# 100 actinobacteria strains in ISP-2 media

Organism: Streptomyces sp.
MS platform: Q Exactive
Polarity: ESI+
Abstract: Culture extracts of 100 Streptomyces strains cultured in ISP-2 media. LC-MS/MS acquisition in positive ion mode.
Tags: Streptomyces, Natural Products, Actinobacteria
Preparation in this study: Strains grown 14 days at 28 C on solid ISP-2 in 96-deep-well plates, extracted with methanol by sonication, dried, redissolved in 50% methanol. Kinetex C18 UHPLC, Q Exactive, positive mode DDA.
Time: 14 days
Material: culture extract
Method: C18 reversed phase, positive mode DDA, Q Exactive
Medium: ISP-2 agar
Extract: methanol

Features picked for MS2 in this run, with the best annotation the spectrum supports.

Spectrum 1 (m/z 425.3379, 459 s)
100.0758 27.7 C5H10NO+
109.1013 2.2
123.0418 2.9
128.0708 4.2 C6H10NO2+
145.0974 100.0 C6H13N2O2+
146.1006 3.3
171.0767 13.0 C7H11N2O3+
407.3275 8.7 C24H43N2O3+ (loss of H2O)
408.3304 2.3
-> Ion formula probably C24H45N2O4+.

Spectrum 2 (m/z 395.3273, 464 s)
100.0759 45.9 C5H10NO+
111.0807 3.4
111.1171 2.8
123.0806 2.2
127.0868 2.1
128.0708 6.3 C6H10NO2+
129.1025 12.6 C6H13N2O+
135.1169 3.2
145.0974 100.0 C6H13N2O2+
146.1007 3.1
149.1326 2.2
155.0818 7.0 C7H11N2O2+
171.0766 3.7
233.2269 3.4
251.2376 5.4 C17H31O+
377.3181 4.1 C23H41N2O2+ (loss of H2O)
395.3277 37.8 C23H43N2O3+ (precursor)
-> Ion formula probably C23H43N2O3+. Likely class: Carboxylic acids and derivatives.

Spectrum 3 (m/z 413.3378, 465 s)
100.0758 26.9 C5H10NO+
128.0708 3.4
145.0974 100.0 C6H13N2O2+
146.1005 4.0
171.0767 15.8 C7H11N2O3+
251.2373 2.1
395.3275 13.5 C23H43N2O3+ (loss of H2O)
396.3310 2.5
-> The ion is C23H45N2O4+. Likely class: Carboxylic acids and derivatives.

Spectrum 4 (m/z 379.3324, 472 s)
112.0759 2.4
129.1024 100.0 C6H13N2O+
130.1057 2.6
155.0818 3.9
195.1231 4.6
251.2374 3.3
361.3220 12.6 C23H41N2O+ (loss of H2O)
379.3327 33.8 C23H43N2O2+ (precursor)
-> Ion formula probably C23H43N2O2+. Likely class: Carboxylic acids and derivatives.

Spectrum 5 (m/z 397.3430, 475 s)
129.1024 100.0 C6H13N2O+
130.1057 3.8
155.0817 19.1 C7H11N2O2+
185.1287 2.1
361.3219 4.7 C23H41N2O+ (loss of 2 H2O)
379.3325 13.4 C23H43N2O2+ (loss of H2O)
380.3358 2.3
-> The ion is C23H45N2O3+. Likely class: Carboxylic acids and derivatives.
